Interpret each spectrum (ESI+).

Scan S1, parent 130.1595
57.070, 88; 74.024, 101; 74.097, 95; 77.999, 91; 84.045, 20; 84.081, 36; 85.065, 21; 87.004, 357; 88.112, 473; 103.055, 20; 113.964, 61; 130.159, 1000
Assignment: Composition C8H20N+; not identified further. Class: Organonitrogen compounds. Confidence 1.00. Eluted at 5.5 min.
Peak formulas, by exact mass: 57.070 C4H9+ | 74.097 C4H12N+ | 88.112 C5H14N+ | 130.159 C8H20N+ (precursor)

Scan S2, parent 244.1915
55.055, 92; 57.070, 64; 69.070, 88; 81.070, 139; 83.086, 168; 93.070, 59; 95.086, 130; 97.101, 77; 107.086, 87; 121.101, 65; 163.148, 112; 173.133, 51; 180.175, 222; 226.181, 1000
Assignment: C13H26NO3+; most likely C13H25NO3 as [M+H]+. No structure assigned. Confidence 0.98. Eluted at 5.6 min.
Chance of each structure for C13H25NO3 [M+H]+: 13-amino-13-oxotridecanoic acid, NC(=O)CCCCCCCCCCCC(=O)O (in silico) 21% | something else 79%
Peak formulas, by exact mass: 55.055 C4H7+ | 57.070 C4H9+ | 69.070 C5H9+ | 81.070 C6H9+ | 83.086 C6H11+ | 93.070 C7H9+ | 95.086 C7H11+ | 97.101 C7H13+ | 107.086 C8H11+ | 121.101 C9H13+ | 163.148 C12H19+ | 173.133 C13H17+ | 180.175 C12H22N+ | 226.181 C13H24NO2+

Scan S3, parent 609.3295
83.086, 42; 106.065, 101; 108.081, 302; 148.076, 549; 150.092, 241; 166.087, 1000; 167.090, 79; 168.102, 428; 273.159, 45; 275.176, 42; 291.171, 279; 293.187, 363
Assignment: Composition C33H45N4O7+; not identified further. Class: Tetrapyrroles and derivatives. Confidence 0.96. Eluted at 5.6 min.
Peak formulas, by exact mass: 83.086 C6H11+ | 106.065 C7H8N+ | 108.081 C7H10N+ | 148.076 C9H10NO+ | 150.092 C9H12NO+ | 166.087 C9H12NO2+ | 168.102 C9H14NO2+ | 273.159 C16H21N2O2+ | 275.176 C16H23N2O2+ | 291.171 C16H23N2O3+ | 293.187 C16H25N2O3+

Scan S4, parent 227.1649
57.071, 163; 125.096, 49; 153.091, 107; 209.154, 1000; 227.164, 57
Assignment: Composition C13H23O3+; not identified further. Confidence 1.00. Eluted at 5.6 min.
Peak formulas, by exact mass: 57.071 C4H9+ | 125.096 C8H13O+ | 153.091 C9H13O2+ | 209.154 C13H21O2+ | 227.164 C13H23O3+ (precursor)

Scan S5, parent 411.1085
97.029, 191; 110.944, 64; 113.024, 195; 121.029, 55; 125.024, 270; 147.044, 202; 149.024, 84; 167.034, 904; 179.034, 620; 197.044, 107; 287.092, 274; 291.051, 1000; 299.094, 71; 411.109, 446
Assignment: C22H19O8+; most likely C22H18O8 as [M+H]+. No structure assigned. Confidence 0.96. Eluted at 5.7 min.
Peak formulas, by exact mass: 97.029 C5H5O2+ | 113.024 C5H5O3+ | 121.029 C7H5O2+ | 125.024 C6H5O3+ | 147.044 C9H7O2+ | 149.024 C8H5O3+ | 167.034 C8H7O4+ | 179.034 C9H7O4+ | 197.044 C9H9O5+ | 287.092 C16H15O5+ | 291.051 C14H11O7+ | 299.094 C17H15O5+ | 411.109 C22H19O8+ (precursor)

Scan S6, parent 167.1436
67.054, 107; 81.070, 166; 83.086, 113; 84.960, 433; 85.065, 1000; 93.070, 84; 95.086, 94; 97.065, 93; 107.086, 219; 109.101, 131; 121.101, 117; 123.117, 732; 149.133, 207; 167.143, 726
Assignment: Composition C11H19O+; not identified further. Confidence 1.00. Eluted at 5.7 min.
Peak formulas, by exact mass: 67.054 C5H7+ | 81.070 C6H9+ | 83.086 C6H11+ | 85.065 C5H9O+ | 93.070 C7H9+ | 95.086 C7H11+ | 97.065 C6H9O+ | 107.086 C8H11+ | 109.101 C8H13+ | 121.101 C9H13+ | 123.117 C9H15+ | 149.133 C11H17+ | 167.143 C11H19O+ (precursor)

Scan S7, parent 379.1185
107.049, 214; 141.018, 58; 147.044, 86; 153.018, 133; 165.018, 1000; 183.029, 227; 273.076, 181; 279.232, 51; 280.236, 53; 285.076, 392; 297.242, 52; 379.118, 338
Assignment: C22H19O6+; most likely C22H18O6 as [M+H]+. No structure assigned. Class: Diarylheptanoids. Confidence 0.99. Eluted at 5.9 min.
Chance of each structure for C22H18O6 [M+H]+: Phelligrin A, O=C1CC(c2ccc(O)cc2)Oc2cc(O)c(Cc3ccccc3O)c(O)c21 16% | O=C1CC(c2ccc(O)cc2)Oc2c(Cc3ccc(O)cc3)c(O)cc(O)c21 5% | O=C1CC(c2ccc(O)cc2)Oc2c(Cc3ccccc3O)c(O)cc(O)c21 (in silico) 4% | something else 75%
Peak formulas, by exact mass: 107.049 C7H7O+ | 141.018 C6H5O4+ | 147.044 C9H7O2+ | 153.018 C7H5O4+ | 165.018 C8H5O4+ | 183.029 C8H7O5+ | 273.076 C15H13O5+ | 285.076 C16H13O5+ | 379.118 C22H19O6+ (precursor)

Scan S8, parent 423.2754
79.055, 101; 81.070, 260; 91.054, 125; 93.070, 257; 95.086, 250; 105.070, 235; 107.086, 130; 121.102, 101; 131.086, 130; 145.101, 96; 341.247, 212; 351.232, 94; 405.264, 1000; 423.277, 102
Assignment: C24H39O6+; most likely C24H38O6 as [M+H]+. No structure assigned. Confidence 0.90. Eluted at 6.0 min.
Peak formulas, by exact mass: 79.055 C6H7+ | 81.070 C6H9+ | 91.054 C7H7+ | 93.070 C7H9+ | 95.086 C7H11+ | 105.070 C8H9+ | 107.086 C8H11+ | 121.102 C9H13+ | 131.086 C10H11+ | 145.101 C11H13+ | 341.247 C23H33O2+ | 351.232 C24H31O2+ | 405.264 C24H37O5+ | 423.277 C24H39O6+ (precursor)

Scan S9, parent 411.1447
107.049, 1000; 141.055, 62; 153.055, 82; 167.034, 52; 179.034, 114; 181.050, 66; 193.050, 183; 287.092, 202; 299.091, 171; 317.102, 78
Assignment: C23H23O7+; most likely C23H22O7 as [M+H]+. No structure assigned. Class: Diarylheptanoids. Confidence 0.99. Eluted at 6.1 min.
Peak formulas, by exact mass: 107.049 C7H7O+ | 141.055 C7H9O3+ | 153.055 C8H9O3+ | 167.034 C8H7O4+ | 179.034 C9H7O4+ | 181.050 C9H9O4+ | 193.050 C10H9O4+ | 287.092 C16H15O5+ | 299.091 C17H15O5+ | 317.102 C17H17O6+

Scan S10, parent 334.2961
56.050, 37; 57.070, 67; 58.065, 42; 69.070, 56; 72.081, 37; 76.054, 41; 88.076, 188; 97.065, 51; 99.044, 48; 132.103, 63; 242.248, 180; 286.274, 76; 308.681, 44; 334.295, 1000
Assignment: Composition C18H40NO4+; not identified further. Class: Organonitrogen compounds. Confidence 0.97. Eluted at 6.1 min.
Peak formulas, by exact mass: 56.050 C3H6N+ | 57.070 C4H9+ | 58.065 C3H8N+ | 69.070 C5H9+ | 72.081 C4H10N+ | 88.076 C4H10NO+ | 97.065 C6H9O+ | 99.044 C5H7O2+ | 132.103 C6H14NO2+ | 242.248 C15H32NO+ | 286.274 C17H36NO2+ | 334.295 C18H40NO4+ (precursor)

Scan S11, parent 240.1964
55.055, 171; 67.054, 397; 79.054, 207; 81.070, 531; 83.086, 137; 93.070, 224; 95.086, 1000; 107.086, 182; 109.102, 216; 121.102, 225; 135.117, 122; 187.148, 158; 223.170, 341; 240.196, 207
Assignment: Composition C14H26NO2+; not identified further. Confidence 0.99. Eluted at 6.1 min.
Peak formulas, by exact mass: 55.055 C4H7+ | 67.054 C5H7+ | 79.054 C6H7+ | 81.070 C6H9+ | 83.086 C6H11+ | 93.070 C7H9+ | 95.086 C7H11+ | 107.086 C8H11+ | 109.102 C8H13+ | 121.102 C9H13+ | 135.117 C10H15+ | 187.148 C14H19+ | 223.170 C14H23O2+ | 240.196 C14H26NO2+ (precursor)

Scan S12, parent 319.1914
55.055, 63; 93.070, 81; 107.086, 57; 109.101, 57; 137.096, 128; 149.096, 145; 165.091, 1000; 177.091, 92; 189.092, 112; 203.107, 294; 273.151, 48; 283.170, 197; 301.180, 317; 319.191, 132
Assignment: Composition C19H27O4+; not identified further. Confidence 1.00. Eluted at 6.2 min.
Peak formulas, by exact mass: 55.055 C4H7+ | 93.070 C7H9+ | 107.086 C8H11+ | 109.101 C8H13+ | 137.096 C9H13O+ | 149.096 C10H13O+ | 165.091 C10H13O2+ | 177.091 C11H13O2+ | 189.092 C12H13O2+ | 203.107 C13H15O2+ | 273.151 C17H21O3+ | 283.170 C19H23O2+ | 301.180 C19H25O3+ | 319.191 C19H27O4+ (precursor)

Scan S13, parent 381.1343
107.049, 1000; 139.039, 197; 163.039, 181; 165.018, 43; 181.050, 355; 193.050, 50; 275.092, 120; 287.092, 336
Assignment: C22H21O6+; most likely C22H20O6 as [M+H]+. No structure assigned. Class: Diarylheptanoids. Confidence 0.99. Eluted at 6.2 min.
Chance of each structure for C22H20O6 [M+H]+: O=C(CCc1ccc(O)cc1)c1c(O)cc(O)c(Cc2ccccc2O)c1O (in silico) 17% | CC(=O)c1c(O)c(Cc2ccccc2O)c(O)c(Cc2ccccc2O)c1O 4% | something else 79%
Peak formulas, by exact mass: 107.049 C7H7O+ | 139.039 C7H7O3+ | 163.039 C9H7O3+ | 165.018 C8H5O4+ | 181.050 C9H9O4+ | 193.050 C10H9O4+ | 275.092 C15H15O5+ | 287.092 C16H15O5+

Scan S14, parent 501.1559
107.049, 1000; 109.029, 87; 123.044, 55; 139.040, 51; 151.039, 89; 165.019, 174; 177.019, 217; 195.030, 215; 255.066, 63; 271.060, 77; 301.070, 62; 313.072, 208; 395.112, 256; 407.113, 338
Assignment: C29H25O8+; most likely C29H24O8 as [M+H]+. No structure assigned. Class: Diarylheptanoids. Confidence 0.96. Eluted at 6.2 min.
Chance of each structure for C29H24O8 [M+H]+: gericudranin D, O=C1c2c(O)c(Cc3ccc(O)cc3)c(O)c(Cc3ccc(O)cc3)c2OC(c2ccc(O)cc2)C1O 13% | something else 87%
Peak formulas, by exact mass: 107.049 C7H7O+ | 109.029 C6H5O2+ | 123.044 C7H7O2+ | 139.040 C7H7O3+ | 151.039 C8H7O3+ | 165.019 C8H5O4+ | 177.019 C9H5O4+ | 195.030 C9H7O5+ | 255.066 C15H11O4+ | 271.060 C15H11O5+ | 301.070 C16H13O6+ | 313.072 C17H13O6+ | 395.112 C22H19O7+ | 407.113 C23H19O7+

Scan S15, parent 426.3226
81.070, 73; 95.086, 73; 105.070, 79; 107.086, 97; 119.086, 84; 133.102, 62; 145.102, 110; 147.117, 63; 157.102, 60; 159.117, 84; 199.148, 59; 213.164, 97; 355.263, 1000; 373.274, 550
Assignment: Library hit: cholic acid; C24H40O5; [M+NH4]+; CC(CCC(=O)O)C1CCC2C3C(O)CC4CC(O)CCC4(C)C3CC(O)C12C. A positional isomer or stereoisomer could give the same spectrum. Eluted at 6.2 min.
Peak formulas, by exact mass: 81.070 C6H9+ | 95.086 C7H11+ | 105.070 C8H9+ | 107.086 C8H11+ | 119.086 C9H11+ | 133.102 C10H13+ | 145.102 C11H13+ | 147.117 C11H15+ | 157.102 C12H13+ | 159.117 C12H15+ | 199.148 C15H19+ | 213.164 C16H21+ | 355.263 C24H35O2+ | 373.274 C24H37O3+

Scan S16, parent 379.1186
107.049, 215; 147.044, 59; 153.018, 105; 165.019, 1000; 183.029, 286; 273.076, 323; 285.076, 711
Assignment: C22H19O6+; most likely C22H18O6 as [M+H]+. No structure assigned. Class: Diarylheptanoids. Confidence 0.99. Eluted at 6.2 min.
Chance of each structure for C22H18O6 [M+H]+: Phelligrin A, O=C1CC(c2ccc(O)cc2)Oc2cc(O)c(Cc3ccccc3O)c(O)c21 13% | O=C1CC(c2ccc(O)cc2)Oc2c(Cc3ccccc3O)c(O)cc(O)c21 (in silico) 4% | something else 83%
Peak formulas, by exact mass: 107.049 C7H7O+ | 147.044 C9H7O2+ | 153.018 C7H5O4+ | 165.019 C8H5O4+ | 183.029 C8H7O5+ | 273.076 C15H13O5+ | 285.076 C16H13O5+

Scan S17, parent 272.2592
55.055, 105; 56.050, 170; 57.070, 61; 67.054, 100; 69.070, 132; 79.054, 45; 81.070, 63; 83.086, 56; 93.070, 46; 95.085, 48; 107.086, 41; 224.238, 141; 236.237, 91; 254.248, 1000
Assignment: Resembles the [M+H]+ spectrum of SPB 17:1;O2 (m/z 286.2741); the precursor differs by -CH2. Likely C16H33NO2, observed as [M+H]+. Reads as one CH2 fewer (demethylated form or lower homolog). The scaffold is a hypothesis. Eluted at 6.2 min.
Peak formulas, by exact mass: 55.055 C4H7+ | 56.050 C3H6N+ | 57.070 C4H9+ | 67.054 C5H7+ | 69.070 C5H9+ | 79.054 C6H7+ | 81.070 C6H9+ | 83.086 C6H11+ | 93.070 C7H9+ | 95.085 C7H11+ | 107.086 C8H11+ | 224.238 C15H30N+ | 236.237 C16H30N+ | 254.248 C16H32NO+

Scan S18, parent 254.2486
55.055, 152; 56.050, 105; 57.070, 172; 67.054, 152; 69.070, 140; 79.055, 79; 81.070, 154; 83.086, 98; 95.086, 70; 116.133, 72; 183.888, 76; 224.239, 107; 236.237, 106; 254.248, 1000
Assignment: Composition C16H32NO+; not identified further. Confidence 0.99. Possibly an in-source product of S17. Eluted at 6.3 min.
Peak formulas, by exact mass: 55.055 C4H7+ | 56.050 C3H6N+ | 57.070 C4H9+ | 67.054 C5H7+ | 69.070 C5H9+ | 79.055 C6H7+ | 81.070 C6H9+ | 83.086 C6H11+ | 95.086 C7H11+ | 224.239 C15H30N+ | 236.237 C16H30N+ | 254.248 C16H32NO+ (precursor)

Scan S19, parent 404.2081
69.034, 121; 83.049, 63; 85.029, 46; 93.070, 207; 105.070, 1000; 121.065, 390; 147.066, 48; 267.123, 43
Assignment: C22H30NO6+; most likely C22H26O6 as [M+NH4]+. No structure assigned. Confidence 0.97. Eluted at 6.4 min.
Chance of each structure for C22H26O6 [M+NH4]+: Cc1ccc(C2OC3COC(c4ccc(C)cc4)OC3C(C(O)CO)O2)cc1 47% | Cc1ccc(C2OCC(C(O)C(O)C3COC(c4ccc(C)cc4)O3)O2)cc1 9% | Cc1ccccc1C1OC2COC(c3ccccc3C)OC2C(C(O)CO)O1 4% | Cc1ccc(C2OCC(C3OC(c4ccc(C)cc4)OC3C(O)CO)O2)cc1 3% | something else 37%
Peak formulas, by exact mass: 69.034 C4H5O+ | 83.049 C5H7O+ | 85.029 C4H5O2+ | 93.070 C7H9+ | 105.070 C8H9+ | 121.065 C8H9O+ | 147.066 C6H11O4+ | 267.123 C14H19O5+

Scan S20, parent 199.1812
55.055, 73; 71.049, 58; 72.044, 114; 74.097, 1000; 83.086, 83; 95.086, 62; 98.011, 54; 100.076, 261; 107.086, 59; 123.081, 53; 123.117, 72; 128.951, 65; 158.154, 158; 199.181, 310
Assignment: C11H23N2O+; most likely C11H22N2O as [M+H]+. No structure assigned. Class: Organic carbonic acids and derivatives. Confidence 0.92. Eluted at 6.4 min.
Chance of each structure for C11H22N2O [M+H]+: 3-cyclohexyl-1,1-diethylurea, CCN(CC)C(=O)NC1CCCCC1 20% | something else 80%
Peak formulas, by exact mass: 55.055 C4H7+ | 71.049 C4H7O+ | 72.044 C3H6NO+ | 74.097 C4H12N+ | 83.086 C6H11+ | 95.086 C7H11+ | 100.076 C5H10NO+ | 107.086 C8H11+ | 123.117 C9H15+ | 158.154 C9H20NO+ | 199.181 C11H23N2O+ (precursor)

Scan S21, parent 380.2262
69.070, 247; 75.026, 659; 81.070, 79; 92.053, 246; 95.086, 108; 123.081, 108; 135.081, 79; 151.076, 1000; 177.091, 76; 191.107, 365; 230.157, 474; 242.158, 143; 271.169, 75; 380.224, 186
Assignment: C21H34NO3S+; most likely C21H33NO3S as [M+H]+. No structure assigned. Class: Benzopyrans. Confidence 0.96. Eluted at 6.5 min.
Chance of each structure for C21H33NO3S [M+H]+: CSCCNC(=O)C(C)CCCC1(C)CCc2cc(O)c(C)c(C)c2O1 (in silico) 21% | something else 79%
Peak formulas, by exact mass: 69.070 C5H9+ | 75.026 C3H7S+ | 81.070 C6H9+ | 92.053 C3H10NS+ | 95.086 C7H11+ | 123.081 C8H11O+ | 135.081 C9H11O+ | 151.076 C9H11O2+ | 177.091 C11H13O2+ | 191.107 C12H15O2+ | 230.157 C12H24NOS+ | 242.158 C13H24NOS+ | 271.169 C18H23O2+ | 380.224 C21H34NO3S+ (precursor)

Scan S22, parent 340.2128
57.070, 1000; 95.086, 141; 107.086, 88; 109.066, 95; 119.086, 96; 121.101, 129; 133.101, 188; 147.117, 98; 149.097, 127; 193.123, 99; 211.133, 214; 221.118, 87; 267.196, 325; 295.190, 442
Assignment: Composition C18H30NO5+; not identified further. Confidence 0.99. Eluted at 6.5 min.
Peak formulas, by exact mass: 57.070 C4H9+ | 95.086 C7H11+ | 107.086 C8H11+ | 109.066 C7H9O+ | 119.086 C9H11+ | 121.101 C9H13+ | 133.101 C10H13+ | 147.117 C11H15+ | 149.097 C10H13O+ | 193.123 C12H17O2+ | 211.133 C12H19O3+ | 221.118 C13H17O3+ | 267.196 C16H27O3+ | 295.190 C17H27O4+

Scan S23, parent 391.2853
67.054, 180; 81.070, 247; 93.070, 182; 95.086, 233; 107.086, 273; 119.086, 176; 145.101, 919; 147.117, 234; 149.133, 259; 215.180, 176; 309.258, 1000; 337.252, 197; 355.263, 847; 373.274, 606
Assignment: Putatively 12-Ketolithocholic acid (C24H38O4, [M+H]+): CC(CCC(=O)O)C1CCC2C3CCC4CC(O)CCC4(C)C3CC(=O)C12C. Eluted at 6.6 min.
Peak formulas, by exact mass: 81.070 C6H9+ | 93.070 C7H9+ | 95.086 C7H11+ | 107.086 C8H11+ | 119.086 C9H11+ | 145.101 C11H13+ | 147.117 C11H15+ | 149.133 C11H17+ | 215.180 C16H23+ | 309.258 C23H33+ | 337.252 C24H33O+ | 355.263 C24H35O2+ | 373.274 C24H37O3+

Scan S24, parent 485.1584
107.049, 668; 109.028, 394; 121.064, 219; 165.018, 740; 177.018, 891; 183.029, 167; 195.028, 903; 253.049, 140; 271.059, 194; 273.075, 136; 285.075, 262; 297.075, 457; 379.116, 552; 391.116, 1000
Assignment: C29H25O7+; most likely C29H24O7 as [M+H]+. No structure assigned. Class: Diarylheptanoids. Confidence 0.98. Eluted at 6.7 min.
Peak formulas, by exact mass: 107.049 C7H7O+ | 109.028 C6H5O2+ | 121.064 C8H9O+ | 165.018 C8H5O4+ | 177.018 C9H5O4+ | 183.029 C8H7O5+ | 195.028 C9H7O5+ | 253.049 C15H9O4+ | 271.059 C15H11O5+ | 273.075 C15H13O5+ | 285.075 C16H13O5+ | 297.075 C17H13O5+ | 379.116 C22H19O6+ | 391.116 C23H19O6+

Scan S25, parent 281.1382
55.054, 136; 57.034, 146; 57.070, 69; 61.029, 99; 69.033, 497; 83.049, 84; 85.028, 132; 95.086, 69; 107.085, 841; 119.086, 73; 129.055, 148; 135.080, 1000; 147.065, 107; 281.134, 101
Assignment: Composition C15H21O5+; not identified further. Confidence 1.00. Eluted at 6.7 min.
Chance of each structure for C15H22O6 [M+H-H2O]+: Cc1ccc(C2OC(CO)C(O)C(C(O)CO)O2)cc1C 27% | Cc1ccc(C2OCC(O)C(C(O)C(O)CO)O2)cc1C 9% | Cc1ccc(C2OCC(O)C(C(O)C(O)CO)O2)c(C)c1 7% | something else 57%
Peak formulas, by exact mass: 55.054 C4H7+ | 57.034 C3H5O+ | 57.070 C4H9+ | 61.029 C2H5O2+ | 69.033 C4H5O+ | 83.049 C5H7O+ | 85.028 C4H5O2+ | 95.086 C7H11+ | 107.085 C8H11+ | 119.086 C9H11+ | 129.055 C6H9O3+ | 135.080 C9H11O+ | 147.065 C6H11O4+

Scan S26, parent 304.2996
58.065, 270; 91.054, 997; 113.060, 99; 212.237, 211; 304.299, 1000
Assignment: [M]+ of C21H38N: Benzododecinium, CCCCCCCCCCCC[N+](C)(C)Cc1ccccc1, or an isomer much like it. Class: Benzene and substituted derivatives. Confidence 0.97. Eluted at 6.7 min.
Chance of each structure for C21H38N [M]+: Benzododecinium, CCCCCCCCCCCC[N+](C)(C)Cc1ccccc1 97% | something else 3%
Peak formulas, by exact mass: 58.065 C3H8N+ | 91.054 C7H7+ | 212.237 C14H30N+ | 304.299 C21H38N+ (precursor)

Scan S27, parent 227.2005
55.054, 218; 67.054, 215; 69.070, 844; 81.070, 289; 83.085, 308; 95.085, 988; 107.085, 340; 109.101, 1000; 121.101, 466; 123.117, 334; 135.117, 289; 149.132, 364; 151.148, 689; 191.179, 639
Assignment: Composition C14H27O2+; not identified further. Confidence 1.00. Eluted at 6.9 min.
Peak formulas, by exact mass: 55.054 C4H7+ | 67.054 C5H7+ | 69.070 C5H9+ | 81.070 C6H9+ | 83.085 C6H11+ | 95.085 C7H11+ | 107.085 C8H11+ | 109.101 C8H13+ | 121.101 C9H13+ | 123.117 C9H15+ | 149.132 C11H17+ | 151.148 C11H19+ | 191.179 C14H23+

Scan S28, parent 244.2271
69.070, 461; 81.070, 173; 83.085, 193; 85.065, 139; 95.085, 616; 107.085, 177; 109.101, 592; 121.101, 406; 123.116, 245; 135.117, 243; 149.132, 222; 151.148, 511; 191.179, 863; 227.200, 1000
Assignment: Composition C14H30NO2+; not identified further. Confidence 1.00. Eluted at 6.9 min.
Peak formulas, by exact mass: 69.070 C5H9+ | 81.070 C6H9+ | 83.085 C6H11+ | 85.065 C5H9O+ | 95.085 C7H11+ | 107.085 C8H11+ | 109.101 C8H13+ | 121.101 C9H13+ | 123.116 C9H15+ | 149.132 C11H17+ | 151.148 C11H19+ | 191.179 C14H23+ | 227.200 C14H27O2+

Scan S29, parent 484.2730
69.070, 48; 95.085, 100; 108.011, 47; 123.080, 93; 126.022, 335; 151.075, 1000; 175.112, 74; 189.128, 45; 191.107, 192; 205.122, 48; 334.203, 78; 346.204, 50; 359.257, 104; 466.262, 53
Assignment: C25H42NO6S+; most likely C25H41NO6S as [M+H]+. No structure assigned. Confidence 0.98. Eluted at 7.0 min.
Chance of each structure for C25H41NO6S [M+H]+: Cc1c(O)cc2c(c1C)OC(C)(CCCC(C)CCCC(C)C(=O)NCCS(=O)(=O)O)CC2 (in silico) 20% | something else 80%
Peak formulas, by exact mass: 69.070 C5H9+ | 95.085 C7H11+ | 108.011 C2H6NO2S+ | 123.080 C8H11O+ | 126.022 C2H8NO3S+ | 151.075 C9H11O2+ | 175.112 C12H15O+ | 189.128 C13H17O+ | 191.107 C12H15O2+ | 205.122 C13H17O2+ | 359.257 C23H35O3+ | 466.262 C25H40NO5S+

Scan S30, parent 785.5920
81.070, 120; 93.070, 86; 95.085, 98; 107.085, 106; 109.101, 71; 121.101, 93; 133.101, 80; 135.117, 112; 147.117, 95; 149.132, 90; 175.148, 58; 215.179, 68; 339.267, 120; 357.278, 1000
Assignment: Composition C48H81O8+; not identified further. Class: Steroids and steroid derivatives. Confidence 1.00. Eluted at 7.0 min.
Chance of each structure for C24H40O4 [2M+H]+: Deoxycholic acid, CC(CCC(=O)O)C1CCC2C3CCC4CC(O)CCC4(C)C3CC(O)C12C 30% | ChenoDeoxyCholic acid, CC(CCC(=O)O)C1CCC2C3C(O)CC4CC(O)CCC4(C)C3CCC12C 14% | Hyodeoxycholic acid, CC(CCC(=O)O)C1CCC2C3CC(O)C4CC(O)CCC4(C)C3CCC12C 7% | 1beta,3alpha-Dihydroxy-5beta-cholan-24-oic Acid, CC(CCC(=O)O)C1CCC2C3CCC4CC(O)CC(O)C4(C)C3CCC12C 4% | CC(CCC(=O)O)C1CCC2C3CCC4CC(O)CCC4(C)C3C(O)CC12C 4% | something else 41%
Peak formulas, by exact mass: 81.070 C6H9+ | 93.070 C7H9+ | 95.085 C7H11+ | 107.085 C8H11+ | 109.101 C8H13+ | 121.101 C9H13+ | 133.101 C10H13+ | 135.117 C10H15+ | 147.117 C11H15+ | 149.132 C11H17+ | 175.148 C13H19+ | 215.179 C16H23+ | 339.267 C24H35O+ | 357.278 C24H37O2+

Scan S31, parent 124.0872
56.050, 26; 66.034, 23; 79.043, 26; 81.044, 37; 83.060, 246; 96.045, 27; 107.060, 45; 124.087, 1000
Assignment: Composition C6H10N3+; not identified further. Confidence 1.00. Eluted at 7.1 min.
Peak formulas, by exact mass: 56.050 C3H6N+ | 66.034 C4H4N+ | 81.044 C4H5N2+ | 83.060 C4H7N2+ | 107.060 C6H7N2+ | 124.087 C6H10N3+ (precursor)

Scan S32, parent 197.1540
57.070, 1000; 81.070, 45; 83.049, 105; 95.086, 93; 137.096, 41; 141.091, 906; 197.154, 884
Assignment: C12H21O2+; most likely C12H20O2 as [M+H]+. No structure assigned. Confidence 0.95. Eluted at 7.1 min.
Chance of each structure for C12H20O2 [M+H]+: 2-tert-butyl-5,5-dimethylcyclohexane-1,3-dione, CC1(C)CC(=O)C(C(C)(C)C)C(=O)C1 44% | 5,5-dimethyl-3-(2-methylpropoxy)cyclohex-2-en-1-one, CC(C)COC1=CC(=O)CC(C)(C)C1 6% | something else 50%
Peak formulas, by exact mass: 57.070 C4H9+ | 81.070 C6H9+ | 83.049 C5H7O+ | 95.086 C7H11+ | 137.096 C9H13O+ | 141.091 C8H13O2+ | 197.154 C12H21O2+ (precursor)

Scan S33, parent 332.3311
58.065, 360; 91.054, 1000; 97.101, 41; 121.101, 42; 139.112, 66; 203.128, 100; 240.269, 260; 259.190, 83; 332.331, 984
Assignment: [M]+ of C23H42N: Benzyl-dimethyl-tetradecylammonium, CCCCCCCCCCCCCC[N+](C)(C)Cc1ccccc1, or an isomer much like it. Class: Benzene and substituted derivatives. Confidence 0.98. Eluted at 7.1 min.
Chance of each structure for C23H42N [M]+: Benzyl-dimethyl-tetradecylammonium, CCCCCCCCCCCCCC[N+](C)(C)Cc1ccccc1 98% | something else 2%
Peak formulas, by exact mass: 58.065 C3H8N+ | 91.054 C7H7+ | 97.101 C7H13+ | 121.101 C9H13+ | 240.269 C16H34N+ | 332.331 C23H42N+ (precursor)

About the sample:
Organism: Mus musculus
Acquired on: Q Exactive
Data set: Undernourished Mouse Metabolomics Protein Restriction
